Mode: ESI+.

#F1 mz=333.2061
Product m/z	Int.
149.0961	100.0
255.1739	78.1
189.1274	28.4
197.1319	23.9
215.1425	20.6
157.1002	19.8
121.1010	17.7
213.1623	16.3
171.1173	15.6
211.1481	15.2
Ion formula C20H29O4+; adduct and structure open. Estimated probability 1.00. Eluted at 3.7 min.
Assigned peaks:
121.1010 C9H13+
149.0961 C10H13O+
157.1002 C12H13+
171.1173 C13H15+
189.1274 C13H17O+
197.1319 C15H17+
211.1481 C16H19+
213.1623 C16H21+
215.1425 C15H19O+
255.1739 C18H23O+

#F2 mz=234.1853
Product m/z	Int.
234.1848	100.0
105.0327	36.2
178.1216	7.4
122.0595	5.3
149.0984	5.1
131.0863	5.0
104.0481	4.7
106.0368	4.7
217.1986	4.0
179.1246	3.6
C15H24NO+; most likely C15H23NO as [M+H]+. No structure assigned. Class: Benzene and substituted derivatives. Estimated probability 0.96. Eluted at 4.5 min.
Candidates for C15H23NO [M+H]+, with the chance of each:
0.51 N,N-dibutylbenzamide, CCCCN(CCCC)C(=O)c1ccccc1
0.49 other
Assigned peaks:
105.0327 C7H5O+
122.0595 C7H8NO+
131.0863 C10H11+
178.1216 C11H16NO+
234.1848 C15H24NO+ (precursor)

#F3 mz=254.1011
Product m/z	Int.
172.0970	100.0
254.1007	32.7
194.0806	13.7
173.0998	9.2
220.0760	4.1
C10H17NNaO5+; most likely C10H17NO5 as [M+Na]+. No structure assigned. Class: Carboxylic acids and derivatives. Estimated probability 0.91. Eluted at 1.0 min.
Candidates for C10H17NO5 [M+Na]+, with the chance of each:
0.42 2-[acetyl(2-acetyloxyethyl)amino]ethyl acetate, CC(=O)OCCN(CCOC(C)=O)C(C)=O
0.04 (2-acetamido-3-acetyloxybutyl) acetate, CC(=O)NC(COC(C)=O)C(C)OC(C)=O
0.03 CC(=O)OCC(COC(C)=O)N(C)C(C)=O (in silico)
0.51 other
Assigned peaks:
172.0970 C8H14NO3+
194.0806 C10H12NO3+
254.1007 C10H17NNaO5+ (precursor)

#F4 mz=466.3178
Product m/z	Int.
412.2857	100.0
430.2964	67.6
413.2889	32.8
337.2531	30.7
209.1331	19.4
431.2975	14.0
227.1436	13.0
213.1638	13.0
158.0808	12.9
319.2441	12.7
[M+H]+ of glycocholic acid (C26H43NO6); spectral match. CC(CCC(O)=NCC(=O)O)C1CCC2C3C(O)CC4CC(O)CCC4(C)C3CC(O)C12C. (Lipids and lipid-like molecules / Steroids and steroid derivatives). Eluted at 3.0 min.
Assigned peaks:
158.0808 C7H12NO3+ (*C(C)CCC(O)=NCC(=O)O)
209.1331 C16H17+
213.1638 C16H21+
227.1436 C16H19O+
337.2531 C24H33O+
412.2857 C26H38NO3+
430.2964 C26H40NO4+

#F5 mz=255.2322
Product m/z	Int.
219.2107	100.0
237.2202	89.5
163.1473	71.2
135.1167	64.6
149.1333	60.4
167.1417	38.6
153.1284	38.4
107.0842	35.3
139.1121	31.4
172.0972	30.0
Ion formula C16H31O2+; adduct and structure open. Estimated probability 1.00. Eluted at 7.8 min.
Assigned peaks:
135.1167 C10H15+
139.1121 C9H15O+
153.1284 C10H17O+
219.2107 C16H27+
237.2202 C16H29O+

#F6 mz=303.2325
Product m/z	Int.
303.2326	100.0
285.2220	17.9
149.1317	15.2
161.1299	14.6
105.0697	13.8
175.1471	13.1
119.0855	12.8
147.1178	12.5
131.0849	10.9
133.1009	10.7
Ion formula C20H31O2+; adduct and structure open. Estimated probability 1.00. Eluted at 7.4 min.
Assigned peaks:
105.0697 C8H9+
119.0855 C9H11+
131.0849 C10H11+
133.1009 C10H13+
147.1178 C11H15+
149.1317 C11H17+
175.1471 C13H19+
285.2220 C20H29O+
303.2326 C20H31O2+ (precursor)

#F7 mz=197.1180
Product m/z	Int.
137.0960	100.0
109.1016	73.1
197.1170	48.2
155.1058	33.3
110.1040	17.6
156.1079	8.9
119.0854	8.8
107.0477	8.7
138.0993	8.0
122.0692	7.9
Ion formula C11H17O3+; adduct and structure open. Estimated probability 1.00. Eluted at 3.2 min.
Candidates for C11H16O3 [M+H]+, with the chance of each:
0.09 COC(=O)C12CCC(CC1=O)C2(C)C
0.09 CC(=O)OC12CCC(CC1=O)C2(C)C
0.82 other
Assigned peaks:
109.1016 C8H13+
119.0854 C9H11+
137.0960 C9H13O+
155.1058 C9H15O2+
197.1170 C11H17O3+ (precursor)

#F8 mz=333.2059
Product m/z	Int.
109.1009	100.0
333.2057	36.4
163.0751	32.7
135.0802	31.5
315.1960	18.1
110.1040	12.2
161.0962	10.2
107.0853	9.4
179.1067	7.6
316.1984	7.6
Ion formula C20H29O4+; adduct and structure open. Estimated probability 1.00. Eluted at 3.1 min.
Assigned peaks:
107.0853 C8H11+
109.1009 C8H13+
135.0802 C9H11O+
161.0962 C11H13O+
163.0751 C10H11O2+
179.1067 C11H15O2+
315.1960 C20H27O3+
333.2057 C20H29O4+ (precursor)

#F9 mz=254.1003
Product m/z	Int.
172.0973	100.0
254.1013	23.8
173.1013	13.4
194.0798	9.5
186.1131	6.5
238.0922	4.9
C10H17NNaO5+; most likely C10H17NO5 as [M+Na]+. No structure assigned. Class: Carboxylic acids and derivatives. Estimated probability 0.91. Eluted at 10.8 min.
Candidates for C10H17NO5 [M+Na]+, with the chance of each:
0.42 2-[acetyl(2-acetyloxyethyl)amino]ethyl acetate, CC(=O)OCCN(CCOC(C)=O)C(C)=O
0.04 (2-acetamido-3-acetyloxybutyl) acetate, CC(=O)NC(COC(C)=O)C(C)OC(C)=O
0.03 CC(=O)OCC(COC(C)=O)N(C)C(C)=O (in silico)
0.51 other
Assigned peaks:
172.0973 C8H14NO3+
186.1131 C9H16NO3+
194.0798 C8H13NNaO3+
254.1013 C10H17NNaO5+ (precursor)

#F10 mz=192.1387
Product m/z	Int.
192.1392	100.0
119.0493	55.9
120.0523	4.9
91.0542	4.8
Ion formula C12H18NO+; adduct and structure open. Class: Benzene and substituted derivatives. Estimated probability 1.00. Eluted at 3.2 min.
Assigned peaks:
91.0542 C7H7+
119.0493 C8H7O+
192.1392 C12H18NO+ (precursor)

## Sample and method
Species: Cyanobacteria
Instrument: maXis
Study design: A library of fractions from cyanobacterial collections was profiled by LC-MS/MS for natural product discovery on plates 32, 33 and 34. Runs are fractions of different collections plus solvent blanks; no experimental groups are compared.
Project: Cyanobacteria Plate 32 33 34
